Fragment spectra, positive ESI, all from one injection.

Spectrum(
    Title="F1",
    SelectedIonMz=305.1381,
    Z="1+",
    msms={83.0499: (14, "C5H7O+"), 135.0807: (9, "C9H11O+"), 145.1018: (8, "C11H13+"), 157.1011: (10, "C12H13+"), 161.0961: (9, "C11H13O+"), 163.0755: (12, "C10H11O2+"), 179.0345: (21, "C9H7O4+"), 185.0964: (11, "C13H13O+"), 189.0549: (10, "C11H9O3+"), 197.0446: (24, "C9H9O5+"), 199.1124: (12, "C14H15O+"), 203.1081: (8, "C13H15O2+"), 207.0652: (13, "C11H11O4+ (C6H10O lost)"), 213.1272: (9, "C15H17O+ (C2H4O4 lost)"), 217.1230: (10, "C14H17O2+ (C3H4O3 lost)"), 227.0714: (11, "C14H11O3+ (C3H10O2 lost)"), 227.1068: (9, "C15H15O2+ (C2H6O3 lost)"), 231.0656: (62, "C13H11O4+ (C4H10O lost)"), 231.0999: 10, 235.0969: (42, "C13H15O4+ (C4H6O lost)"), 241.1224: (14, "C16H17O2+ (CH2O2 + H2O lost)"), 245.0811: (11, "C14H13O4+ (C3H8O lost)"), 245.1173: (23, "C15H17O3+ (C2H4O2 lost)"), 245.1534: 11, 249.0758: (29, "C13H13O5+ (C4H8 lost)"), 259.0996: 8, 259.1332: (19, "C16H19O3+ (CH2O2 lost)"), 259.1693: 10, 263.1266: 9, 267.0877: 11, 269.1187: (10, "C17H17O3+ (2 H2O lost)"), 269.1541: 9, 287.0932: 10, 287.1295: (44, "C17H19O4+ (H2O lost)"), 287.1656: 16, 305.1396: (100, "C17H21O5+ (precursor)")}
)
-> Composition C17H21O5+; not identified further. (p = 1.00). It comes off at 247 s.

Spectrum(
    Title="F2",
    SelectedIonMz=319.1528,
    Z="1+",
    msms={135.0807: (10, "C9H11O+"), 147.0807: (7, "C10H11O+"), 149.0600: (10, "C9H9O2+"), 157.1015: (7, "C12H13+"), 161.0964: (15, "C11H13O+"), 171.1172: (7, "C13H15+"), 173.0963: (6, "C12H13O+"), 175.1125: (7, "C12H15O+"), 177.0908: (6, "C11H13O2+"), 185.0969: (6, "C13H13O+"), 187.1120: (7, "C13H15O+"), 189.1276: (37, "C13H17O+"), 199.1117: (7, "C14H15O+"), 201.1274: (11, "C14H17O+"), 203.1072: (5, "C13H15O2+"), 213.0907: (8, "C14H13O2+"), 213.1275: (9, "C15H17O+"), 217.1225: (51, "C14H17O2+"), 219.1382: (58, "C14H19O2+"), 227.1066: (9, "C15H15O2+ (C3H8O3 lost)"), 227.1434: (6, "C16H19O+ (C2H4O4 lost)"), 231.1382: (6, "C15H19O2+ (C3H4O3 lost)"), 241.1230: (8, "C16H17O2+ (C2H6O3 lost)"), 245.0815: (6, "C14H13O4+ (C4H10O lost)"), 245.1172: (11, "C15H17O3+ (C3H6O2 lost)"), 255.1018: (7, "C16H15O3+ (C2H8O2 lost)"), 255.1367: 8, 259.0972: (7, "C15H15O4+ (C3H8O lost)"), 259.1333: (23, "C16H19O3+ (C2H4O2 lost)"), 273.1140: (6, "C16H17O4+ (C2H6O lost)"), 273.1490: (12, "C17H21O3+ (CH2O2 lost)"), 287.1279: (47, "C17H19O4+ (CH4O lost)"), 301.1076: 12, 301.1438: (15, "C18H21O4+ (H2O lost)"), 301.1805: 7, 319.1546: (100, "C18H23O5+ (precursor)")}
)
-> Composition C18H23O5+; not identified further. (p = 1.00). It comes off at 246 s.

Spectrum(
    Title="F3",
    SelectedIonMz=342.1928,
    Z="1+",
    msms={119.0858: (13, "C9H11+"), 159.1171: (20, "C12H15+"), 161.0965: (13, "C11H13O+"), 173.0968: (16, "C12H13O+"), 187.1124: (18, "C13H15O+"), 191.1071: (18, "C12H15O2+"), 201.0914: 16, 201.1284: (13, "C14H17O+"), 205.0863: 13, 205.1233: (15, "C13H17O2+"), 215.1071: (12, "C14H15O2+"), 215.1441: (12, "C15H19O+"), 219.1029: 21, 219.1381: (23, "C14H19O2+"), 229.0870: (12, "C14H13O3+"), 229.1218: 21, 233.1184: (30, "C14H17O3+"), 233.1544: (15, "C15H21O2+"), 243.1388: (24, "C16H19O2+ (CH9NO4 lost)"), 247.0968: (19, "C14H15O4+ (C3H13NO2 lost)"), 247.1336: (27, "C15H19O3+ (C2H9NO3 lost)"), 261.1143: (12, "C15H17O4+ (C2H11NO2 lost)"), 261.1492: (48, "C16H21O3+ (CH7NO3 lost)"), 265.1078: (12, "C14H17O5+ (C3H11NO lost)"), 265.1441: (12, "C15H21O4+ (C2H7NO2 lost)"), 275.1289: (14, "C16H19O4+ (CH9NO2 lost)"), 279.1237: (28, "C15H19O5+ (C2H9NO lost)"), 279.1599: (42, "C16H23O4+ (CH5NO2 lost)"), 289.1444: (42, "C17H21O4+ (2 H2O + NH3 lost)"), 289.1801: 15, 293.1026: 14, 293.1387: (22, "C16H21O5+ (CH7NO lost)"), 307.1184: 41, 307.1548: (100, "C17H23O5+ (H2O + NH3 lost)"), 325.1281: 32, 325.1656: (46, "C17H25O6+ (NH3 lost)")}
)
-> Likely formula C17H24O6 ([M+NH4]+, ion C17H28NO6+). (p = 0.96). It comes off at 250 s.

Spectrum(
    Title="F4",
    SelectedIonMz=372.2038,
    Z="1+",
    msms={99.0447: (22, "C5H7O2+"), 109.0653: (24, "C7H9O+"), 149.0965: (22, "C10H13O+"), 161.0965: (25, "C11H13O+"), 175.1122: (22, "C12H15O+"), 189.0910: (34, "C12H13O2+"), 189.1282: (22, "C13H17O+"), 191.1073: (23, "C12H15O2+"), 217.0865: 21, 217.1220: 32, 231.1025: 25, 231.1383: (40, "C15H19O2+"), 235.0973: 33, 245.1181: (26, "C15H17O3+"), 245.1543: (30, "C16H21O2+"), 249.1124: 31, 249.1479: 29, 259.1333: (46, "C16H19O3+"), 273.1495: (24, "C17H21O3+ (CH9NO4 lost)"), 277.1101: 46, 277.1404: 42, 291.1237: (23, "C16H19O5+ (C2H11NO2 lost)"), 291.1597: (42, "C17H23O4+ (CH7NO3 lost)"), 295.1186: (22, "C15H19O6+ (C3H11NO lost)"), 305.1022: 41, 305.1388: (45, "C17H21O5+ (CH9NO2 lost)"), 309.1345: (24, "C16H21O6+ (C2H9NO lost)"), 309.1696: (31, "C17H25O5+ (CH5NO2 lost)"), 319.1546: (36, "C18H23O5+ (2 H2O + NH3 lost)"), 319.1909: 25, 323.1135: 27, 323.1492: (52, "C17H23O6+ (CH7NO lost)"), 337.1280: 53, 337.1653: (100, "C18H25O6+ (H2O + NH3 lost)"), 355.1411: 29, 355.1782: (33, "C18H27O7+ (NH3 lost)")}
)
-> Likely formula C18H26O7 ([M+NH4]+, ion C18H30NO7+). (p = 0.92). It comes off at 254 s.

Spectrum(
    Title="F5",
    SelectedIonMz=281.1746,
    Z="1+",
    msms={95.0862: (33, "C7H11+"), 107.0859: (53, "C8H11+"), 109.1015: (34, "C8H13+"), 119.0860: (45, "C9H11+"), 121.1015: (41, "C9H13+"), 123.0807: (32, "C8H11O+"), 131.0861: (28, "C10H11+"), 133.1014: (68, "C10H13+"), 147.0806: (33, "C10H11O+"), 147.1167: (38, "C11H15+"), 149.0962: (59, "C10H13O+"), 151.0755: (32, "C9H11O2+"), 157.1009: 38, 159.1173: (55, "C12H15+"), 161.0963: (64, "C11H13O+"), 171.1171: (30, "C13H15+"), 175.0758: 33, 175.1122: (75, "C12H15O+"), 179.1071: (99, "C11H15O2+"), 189.0917: 46, 189.1277: (63, "C13H17O+ (C3H8O3 lost)"), 193.1224: (33, "C12H17O2+ (C4H8O2 lost)"), 203.1069: (63, "C13H15O2+ (C3H10O2 lost)"), 207.1018: (34, "C12H15O3+ (C4H10O lost)"), 217.1228: (97, "C14H17O2+ (C2H8O2 lost)"), 217.1587: (93, "C15H21O+ (CH2O2 + H2O lost)"), 221.1171: (65, "C13H17O3+ (C3H8O lost)"), 231.1387: (59, "C15H19O2+ (CH6O2 lost)"), 235.1333: (100, "C14H19O3+ (C2H6O lost)"), 235.1691: (65, "C15H23O2+ (CH2O2 lost)"), 245.1177: 40, 245.1537: (55, "C16H21O2+ (2 H2O lost)"), 249.1132: 31, 263.1286: 94, 263.1647: (71, "C16H23O3+ (H2O lost)"), 281.1751: (35, "C16H25O4+ (precursor)")}
)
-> Composition C16H25O4+; not identified further. (p = 0.99). It comes off at 245 s.

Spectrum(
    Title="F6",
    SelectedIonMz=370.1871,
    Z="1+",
    msms={107.0860: (20, "C8H11+"), 119.0864: (16, "C9H11+"), 161.0972: (17, "C11H13O+"), 173.0961: (22, "C12H13O+"), 175.1130: (16, "C12H15O+"), 177.0915: (17, "C11H13O2+"), 187.1115: 18, 201.1277: (17, "C14H17O+"), 215.1072: 23, 229.1230: (34, "C15H17O2+"), 233.1180: (23, "C14H17O3+"), 233.1549: (15, "C15H21O2+"), 243.1390: (25, "C16H19O2+"), 247.0965: 19, 247.1330: (29, "C15H19O3+"), 257.1180: (24, "C16H17O3+"), 261.1140: (15, "C15H17O4+"), 261.1487: (22, "C16H21O3+"), 271.1345: (19, "C17H19O3+ (CH9NO4 lost)"), 271.1690: 23, 275.1296: (41, "C16H19O4+ (C2H9NO3 lost)"), 275.1654: (43, "C17H23O3+ (CH5NO4 lost)"), 289.1450: (53, "C17H21O4+ (CH7NO3 lost)"), 289.1810: 30, 293.1397: (29, "C16H21O5+ (C2H7NO2 lost)"), 299.1658: 17, 303.1243: (24, "C17H19O5+ (CH9NO2 lost)"), 307.1561: (48, "C17H23O5+ (CH5NO2 lost)"), 317.1395: (50, "C18H21O5+ (2 H2O + NH3 lost)"), 317.1767: 38, 321.1353: (30, "C17H21O6+ (CH7NO lost)"), 335.1123: 17, 335.1504: (100, "C18H23O6+ (H2O + NH3 lost)"), 335.1869: 51, 353.1607: (46, "C18H25O7+ (NH3 lost)"), 353.1989: 17}
)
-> Likely formula C18H24O7 ([M+NH4]+, ion C18H28NO7+). (p = 0.98). It comes off at 242 s.

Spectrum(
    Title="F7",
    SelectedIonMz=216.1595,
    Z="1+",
    msms={79.0552: (4, "C6H7+"), 81.0706: (14, "C6H9+"), 83.0500: 3, 83.0861: (8, "C6H11+"), 93.0706: (15, "C7H9+"), 95.0861: (8, "C7H11+"), 97.0652: (7, "C6H9O+"), 97.1018: (12, "C7H13+"), 100.0768: 4, 107.0861: (8, "C8H11+"), 109.1022: 2, 111.0814: 4, 111.1177: (4, "C8H15+"), 121.1016: (49, "C9H13+ (C2H9NO3 lost)"), 131.0863: (4, "C10H11+ (CH11NO3 lost)"), 135.1176: 2, 138.1280: (17, "C9H16N+ (C2H6O3 lost)"), 139.1120: (39, "C9H15O+ (C2H7NO2 lost)"), 149.0963: (9, "C10H13O+ (CH9NO2 lost)"), 156.1383: (10, "C9H18NO+ (C2H4O2 lost)"), 163.1484: 10, 166.1228: (12, "C10H16NO+ (CH6O2 lost)"), 167.1077: 3, 181.1599: 5, 184.1335: (100, "C10H18NO2+ (CH4O lost)"), 198.1867: 3, 199.1334: 2}
)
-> Likely formula C11H21NO3 ([M+H]+, ion C11H22NO3+). (p = 0.99). It comes off at 247 s.

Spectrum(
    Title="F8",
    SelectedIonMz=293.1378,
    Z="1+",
    msms={107.0858: (19, "C8H11+"), 119.0856: (24, "C9H11+"), 123.0809: (18, "C8H11O+"), 131.0859: (22, "C10H11+"), 135.0811: (18, "C9H11O+"), 145.1013: (28, "C11H13+"), 159.0805: (22, "C11H11O+"), 159.1172: (34, "C12H15+"), 161.0969: (22, "C11H13O+"), 173.0963: (40, "C12H13O+"), 175.0750: 20, 177.0910: (19, "C11H13O2+"), 187.0765: (19, "C12H11O2+"), 187.1120: (46, "C13H15O+"), 201.0916: (19, "C13H13O2+ (C3H8O3 lost)"), 201.1280: (28, "C14H17O+ (C2H4O4 lost)"), 205.0857: (23, "C12H13O3+ (C4H8O2 lost)"), 205.1224: (29, "C13H17O2+ (C3H4O3 lost)"), 215.0710: (18, "C13H11O3+ (C3H10O2 lost)"), 215.1071: (47, "C14H15O2+ (C2H6O3 lost)"), 215.1436: (19, "C15H19O+ (CH2O4 lost)"), 219.1020: (17, "C13H15O3+ (C3H6O2 lost)"), 229.1230: (46, "C15H17O2+ (CH2O2 + H2O lost)"), 229.1581: 18, 233.0816: (21, "C13H13O4+ (C3H8O lost)"), 233.1179: (49, "C14H17O3+ (C2H4O2 lost)"), 233.1536: 19, 247.1331: (49, "C15H19O3+ (CH2O2 lost)"), 247.1685: 18, 257.1180: (36, "C16H17O3+ (2 H2O lost)"), 257.1544: 20, 261.1125: (26, "C15H17O4+ (CH4O lost)"), 275.0923: 18, 275.1285: (58, "C16H19O4+ (H2O lost)"), 275.1643: 39, 293.1383: (100, "C16H21O5+ (precursor)")}
)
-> Composition C16H21O5+; not identified further. (p = 0.99). It comes off at 245 s.

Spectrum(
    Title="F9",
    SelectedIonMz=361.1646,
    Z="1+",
    msms={105.0706: (11, "C8H9+"), 107.0860: (12, "C8H11+"), 109.0653: (15, "C7H9O+"), 133.1016: (12, "C10H13+"), 135.0811: (11, "C9H11O+"), 145.1015: (11, "C11H13+"), 151.0757: (10, "C9H11O2+"), 157.1015: (13, "C12H13+"), 161.0965: (11, "C11H13O+"), 173.0966: (15, "C12H13O+"), 175.1122: (13, "C12H15O+"), 199.1118: (16, "C14H15O+"), 201.0918: (11, "C13H13O2+"), 237.1273: (10, "C17H17O+"), 241.0867: (12, "C15H13O3+"), 241.1236: (17, "C16H17O2+"), 255.1027: (13, "C16H15O3+"), 255.1378: (16, "C17H19O2+"), 269.1184: (13, "C17H17O3+ (C3H8O3 lost)"), 269.1529: 16, 283.0980: (13, "C17H15O4+ (C3H10O2 lost)"), 283.1342: (18, "C18H19O3+ (C2H6O3 lost)"), 297.1487: (27, "C19H21O3+ (CH2O2 + H2O lost)"), 297.1859: 12, 299.1659: (13, "C19H23O3+ (CH2O3 lost)"), 301.1438: (18, "C18H21O4+ (C2H4O2 lost)"), 315.1231: (13, "C18H19O5+ (C2H6O lost)"), 315.1600: (33, "C19H23O4+ (CH2O2 lost)"), 325.1064: 11, 325.1439: (22, "C20H21O4+ (2 H2O lost)"), 325.1810: 10, 329.1394: (12, "C19H21O5+ (CH4O lost)"), 343.1175: 18, 343.1548: (44, "C20H23O5+ (H2O lost)"), 343.1912: 18, 361.1644: (100, "C20H25O6+ (precursor)")}
)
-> Composition C20H25O6+; not identified further. (p = 1.00). It comes off at 248 s.

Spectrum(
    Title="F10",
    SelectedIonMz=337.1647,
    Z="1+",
    msms={81.0706: (27, "C6H9+"), 93.0704: (29, "C7H9+"), 95.0862: (27, "C7H11+"), 135.1172: (33, "C10H15+"), 145.1013: (28, "C11H13+"), 157.1015: (37, "C12H13+"), 161.0958: (31, "C11H13O+"), 171.1170: (36, "C13H15+"), 173.0967: (32, "C12H13O+"), 173.1330: (27, "C13H17+"), 175.1119: (33, "C12H15O+"), 177.0919: (27, "C11H13O2+"), 185.0960: (27, "C13H13O+"), 185.1328: (27, "C14H17+"), 189.0908: (33, "C12H13O2+"), 189.1278: (33, "C13H17O+"), 199.1118: (27, "C14H15O+"), 203.1059: 30, 213.1285: (32, "C15H17O+"), 217.1227: (60, "C14H17O2+"), 227.1078: (27, "C15H15O2+"), 231.1021: (36, "C14H15O3+"), 231.1381: (48, "C15H19O2+"), 245.1174: (48, "C15H17O3+ (C3H8O3 lost)"), 245.1538: (31, "C16H21O2+ (C2H4O4 lost)"), 255.1389: (27, "C17H19O2+ (CH6O4 lost)"), 259.1328: (54, "C16H19O3+ (C2H6O3 lost)"), 263.1285: (63, "C15H19O4+ (C3H6O2 lost)"), 273.1489: (59, "C17H21O3+ (CH2O2 + H2O lost)"), 277.1420: 29, 291.1237: (28, "C16H19O5+ (C2H6O lost)"), 291.1596: (52, "C17H23O4+ (CH2O2 lost)"), 301.1442: (43, "C18H21O4+ (2 H2O lost)"), 319.1187: 28, 319.1544: (76, "C18H23O5+ (H2O lost)"), 337.1646: (100, "C18H25O6+ (precursor)")}
)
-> Likely formula C18H24O6 ([M+H]+, ion C18H25O6+). (p = 0.84). It comes off at 248 s.
Candidates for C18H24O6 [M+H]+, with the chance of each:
- CCCC1C2=C(CCC3=C(CC1CC)C(=O)OC3O)C(O)OC2=O: 0.21
- CC(O)C1OC(=O)CC2C3(C)CCCC4(C)C(=O)OC(C43)C3OC132 (in silico): 0.13
- CC1C2OC(=O)C3C(=O)C(C)(O)OC2C2CCCCC2C1(C)C3=O: 0.07
- COC1OC(=O)C=C2C3(C)CCCC(C)(C(C)=O)C3C(O)C3OC213: 0.04
- something else: 0.55

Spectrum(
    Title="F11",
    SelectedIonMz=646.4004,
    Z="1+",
    msms={81.0705: (7, "C6H9+"), 87.0448: (9, "C4H7O2+"), 89.0604: (53, "C4H9O2+"), 99.0447: (100, "C5H7O2+"), 99.0811: (17, "C6H11O+"), 117.0549: 4, 131.0706: 3, 133.0862: (43, "C6H13O3+"), 143.0703: (4, "C7H11O3+"), 143.1069: (6, "C8H15O2+"), 177.1127: (6, "C8H17O4+"), 187.1329: (4, "C10H19O3+"), 215.1276: (4, "C11H19O4+"), 239.1494: 2, 283.1759: 2, 303.1818: 2, 347.2062: 2, 629.3761: (7, "C29H57O14+ (NH3 lost)")}
)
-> Likely formula C29H56O14 ([M+NH4]+, ion C29H60NO14+). Likely class: Carboxylic acids and derivatives. (p = 0.99). It comes off at 245 s.
Candidates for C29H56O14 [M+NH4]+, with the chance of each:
- C#CCOCCOCCOCCOCCOCCOCCOCCOCCOCCOCCOCCOCCOCCO: 0.21
- something else: 0.79

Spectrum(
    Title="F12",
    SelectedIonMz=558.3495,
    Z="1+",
    msms={81.0706: (8, "C6H9+"), 87.0447: (8, "C4H7O2+"), 89.0604: (46, "C4H9O2+"), 99.0447: (100, "C5H7O2+"), 99.0810: (21, "C6H11O+"), 117.0550: 3, 133.0862: (32, "C6H13O3+"), 143.0707: 3, 143.1069: (8, "C8H15O2+"), 177.1125: (8, "C8H17O4+"), 187.1336: (5, "C10H19O3+"), 215.1273: 6, 231.1231: 3, 231.1592: 2, 259.1541: 2, 303.1800: 4, 347.2067: 2, 541.3224: (8, "C25H49O12+ (NH3 lost)")}
)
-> Likely formula C25H48O12 ([M+NH4]+, ion C25H52NO12+). (p = 0.99). It comes off at 242 s.

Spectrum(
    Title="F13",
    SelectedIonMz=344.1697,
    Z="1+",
    msms={99.0447: (19, "C5H7O2+"), 107.0862: (18, "C8H11+"), 119.0859: (17, "C9H11+"), 133.1016: (17, "C10H13+"), 145.1018: (16, "C11H13+"), 161.0968: (24, "C11H13O+"), 163.1124: (19, "C11H15O+"), 165.0913: (17, "C10H13O2+"), 175.1124: (16, "C12H15O+"), 177.0914: (18, "C11H13O2+"), 179.1074: (16, "C11H15O2+"), 189.0912: (26, "C12H13O2+"), 191.1077: (17, "C12H15O2+"), 203.1075: (41, "C13H15O2+"), 205.1223: (24, "C13H17O2+"), 207.1012: 29, 217.1237: (19, "C14H17O2+"), 221.1179: (44, "C13H17O3+"), 231.1015: (30, "C14H15O3+"), 231.1387: (17, "C15H19O2+"), 235.0979: (29, "C13H15O4+"), 235.1322: 29, 245.1177: (19, "C15H17O3+ (CH9NO4 lost)"), 249.1131: (48, "C14H17O4+ (C2H9NO3 lost)"), 263.1281: (44, "C15H19O4+ (CH7NO3 lost)"), 263.1646: 21, 267.1237: (33, "C14H19O5+ (C2H7NO2 lost)"), 277.1078: (45, "C15H17O5+ (CH9NO2 lost)"), 277.1436: 26, 281.1395: (63, "C15H21O5+ (CH5NO2 lost)"), 291.1231: (37, "C16H19O5+ (2 H2O + NH3 lost)"), 291.1592: 35, 295.1181: (48, "C15H19O6+ (CH7NO lost)"), 309.1341: (100, "C16H21O6+ (H2O + NH3 lost)"), 309.1704: 40, 327.1447: (44, "C16H23O7+ (NH3 lost)")}
)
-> Likely formula C16H22O7 ([M+NH4]+, ion C16H26NO7+). (p = 0.96). It comes off at 241 s.

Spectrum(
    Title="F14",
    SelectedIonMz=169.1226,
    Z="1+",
    msms={81.0706: (9, "C6H9+ (C4H8O2 lost)"), 91.0548: (12, "C7H7+ (C3H10O2 lost)"), 93.0705: (100, "C7H9+ (C3H8O2 lost)"), 95.0497: (4, "C6H7O+ (C4H10O lost)"), 105.0704: (16, "C8H9+ (C2H8O2 lost)"), 107.0860: (10, "C8H11+ (C2H6O2 lost)"), 109.1016: (5, "C8H13+ (C2H4O2 lost)"), 111.0808: (22, "C7H11O+ (C3H6O lost)"), 123.1171: (8, "C9H15+ (CH2O2 lost)"), 133.1014: (43, "C10H13+ (2 H2O lost)"), 151.1119: (10, "C10H15O+ (H2O lost)")}
)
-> Likely formula C10H16O2 ([M+H]+, ion C10H17O2+). (p = 0.85). It comes off at 241 s.

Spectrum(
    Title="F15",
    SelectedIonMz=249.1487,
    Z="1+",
    msms={81.0706: (4, "C6H9+"), 93.0706: (4, "C7H9+"), 95.0862: (5, "C7H11+"), 105.0703: (6, "C8H9+"), 107.0861: (5, "C8H11+"), 109.0653: (5, "C7H9O+"), 119.0860: (10, "C9H11+"), 121.0650: (3, "C8H9O+"), 123.0806: (3, "C8H11O+"), 131.0857: (3, "C10H11+"), 133.1015: (7, "C10H13+"), 135.0807: (3, "C9H11O+"), 143.0858: (7, "C11H11+"), 145.1015: (10, "C11H13+"), 147.0805: (5, "C10H11O+"), 147.1169: (5, "C11H15+"), 157.1015: (7, "C12H13+ (C3H8O3 lost)"), 159.1170: (7, "C12H15+ (C3H6O3 lost)"), 161.0964: (41, "C11H13O+ (C4H8O2 lost)"), 161.1327: (7, "C12H17+ (C3H4O3 lost)"), 173.0964: (5, "C12H13O+ (C3H8O2 lost)"), 175.0758: (3, "C11H11O2+ (C4H10O lost)"), 175.1122: (7, "C12H15O+ (C3H6O2 lost)"), 175.1486: (7, "C13H19+ (C2H2O3 lost)"), 185.1329: (10, "C14H17+ (CH2O2 + H2O lost)"), 189.0916: (7, "C12H13O2+ (C3H8O lost)"), 189.1277: (7, "C13H17O+ (C2H4O2 lost)"), 191.1074: (3, "C12H15O2+ (C3H6O lost)"), 203.1077: (5, "C13H15O2+ (C2H6O lost)"), 203.1434: (40, "C14H19O+ (CH2O2 lost)"), 207.1023: (4, "C12H15O3+ (C3H6 lost)"), 213.1276: (3, "C15H17O+ (2 H2O lost)"), 231.0658: 12, 231.1024: 7, 231.1382: (26, "C15H19O2+ (H2O lost)"), 249.1488: (100, "C15H21O3+ (precursor)")}
)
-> Composition C15H21O3+; not identified further. (p = 1.00). It comes off at 250 s.

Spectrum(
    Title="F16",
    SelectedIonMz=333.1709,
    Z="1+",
    msms={107.0865: (16, "C8H11+"), 109.0659: (16, "C7H9O+"), 119.0862: (21, "C9H11+"), 133.1012: (17, "C10H13+"), 135.0814: (15, "C9H11O+"), 145.1020: (15, "C11H13+"), 155.0348: (15, "C7H7O4+"), 157.1023: (15, "C12H13+"), 159.0816: (14, "C11H11O+"), 161.0971: (15, "C11H13O+"), 171.1179: (16, "C13H15+"), 173.0968: (19, "C12H13O+"), 199.1130: (15, "C14H15O+"), 203.1081: (14, "C13H15O2+"), 213.0924: (15, "C14H13O2+"), 213.1275: (20, "C15H17O+"), 227.1071: (22, "C15H15O2+"), 227.1427: 25, 231.1030: (15, "C14H15O3+"), 241.1248: 17, 241.1606: (17, "C17H21O+ (C2H4O4 lost)"), 255.1043: 16, 255.1392: (24, "C17H19O2+ (C2H6O3 lost)"), 269.1216: 21, 269.1553: (28, "C18H21O2+ (CH2O2 + H2O lost)"), 273.0824: 19, 273.1118: (23, "C16H17O4+ (C3H8O lost)"), 273.1489: (26, "C17H21O3+ (C2H4O2 lost)"), 287.1314: 25, 287.1662: (38, "C18H23O3+ (CH2O2 lost)"), 297.1506: (24, "C19H21O3+ (2 H2O lost)"), 301.0726: 20, 315.1250: 32, 315.1609: (57, "C19H23O4+ (H2O lost)"), 315.1976: 21, 333.1712: (100, "C19H25O5+ (precursor)")}
)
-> Composition C19H25O5+; not identified further. (p = 1.00). It comes off at 249 s.

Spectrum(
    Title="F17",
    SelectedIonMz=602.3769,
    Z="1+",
    msms={81.0706: (8, "C6H9+"), 87.0447: (9, "C4H7O2+"), 89.0604: (55, "C4H9O2+"), 99.0447: (100, "C5H7O2+"), 99.0810: (21, "C6H11O+"), 117.0551: (4, "C5H9O3+"), 131.0707: 3, 133.0862: (39, "C6H13O3+"), 143.0705: 3, 143.1069: (6, "C8H15O2+"), 161.0809: 2, 177.1127: (8, "C8H17O4+"), 187.1334: 4, 215.1276: (4, "C11H19O4+"), 231.1231: 2, 231.1593: 2, 259.1541: 2, 303.1805: (5, "C15H27O6+"), 347.2066: 3, 391.2310: 3, 585.3486: (7, "C27H53O13+ (NH3 lost)")}
)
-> Likely formula C27H52O13 ([M+NH4]+, ion C27H56NO13+). (p = 1.00). It comes off at 243 s.

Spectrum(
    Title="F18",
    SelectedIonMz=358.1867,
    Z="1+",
    msms={83.0499: (20, "C5H7O+"), 133.1017: (20, "C10H13+"), 135.0808: (21, "C9H11O+"), 157.1017: (22, "C12H13+"), 161.0964: (26, "C11H13O+"), 175.1121: (23, "C12H15O+"), 179.1074: (22, "C11H15O2+"), 189.0917: (23, "C12H13O2+"), 203.1069: 46, 217.1219: 35, 221.1178: (30, "C13H17O3+"), 231.1025: (31, "C14H15O3+"), 231.1388: (22, "C15H19O2+"), 235.0964: 22, 235.1326: (36, "C14H19O3+"), 245.1176: (47, "C15H17O3+"), 249.1123: (32, "C14H17O4+"), 249.1489: (27, "C15H21O3+"), 259.1337: (21, "C16H19O3+ (CH9NO4 lost)"), 259.1700: 24, 263.1289: (51, "C15H19O4+ (C2H9NO3 lost)"), 267.1227: (23, "C14H19O5+ (C3H9NO2 lost)"), 273.1130: (21, "C16H17O4+ (CH11NO3 lost)"), 277.1441: (53, "C16H21O4+ (CH7NO3 lost)"), 277.1801: 25, 281.1390: (38, "C15H21O5+ (C2H7NO2 lost)"), 287.1646: 26, 291.1232: (41, "C16H19O5+ (CH9NO2 lost)"), 295.1552: (51, "C16H23O5+ (CH5NO2 lost)"), 305.1390: (51, "C17H21O5+ (2 H2O + NH3 lost)"), 305.1750: 74, 309.1340: (53, "C16H21O6+ (CH7NO lost)"), 323.1123: 27, 323.1491: (100, "C17H23O6+ (H2O + NH3 lost)"), 323.1860: 49, 341.1602: (33, "C17H25O7+ (NH3 lost)")}
)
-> Likely formula C17H24O7 ([M+NH4]+, ion C17H28NO7+). (p = 0.94). It comes off at 246 s.
Candidates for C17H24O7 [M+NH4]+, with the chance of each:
- COC(=O)CC1C(=O)OC2OC3(C)CCC4C(C)CCC1C24OO3: 0.14
- something else: 0.86

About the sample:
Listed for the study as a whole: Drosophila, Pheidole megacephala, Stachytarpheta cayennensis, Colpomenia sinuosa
MS platform: Q Exactive
Material: seawater dissolved organic matter
Latitude and longitude as deposited: 21.59 N, 157.96 W
Method: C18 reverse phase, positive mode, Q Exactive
Extract: methanol (100%)
Study: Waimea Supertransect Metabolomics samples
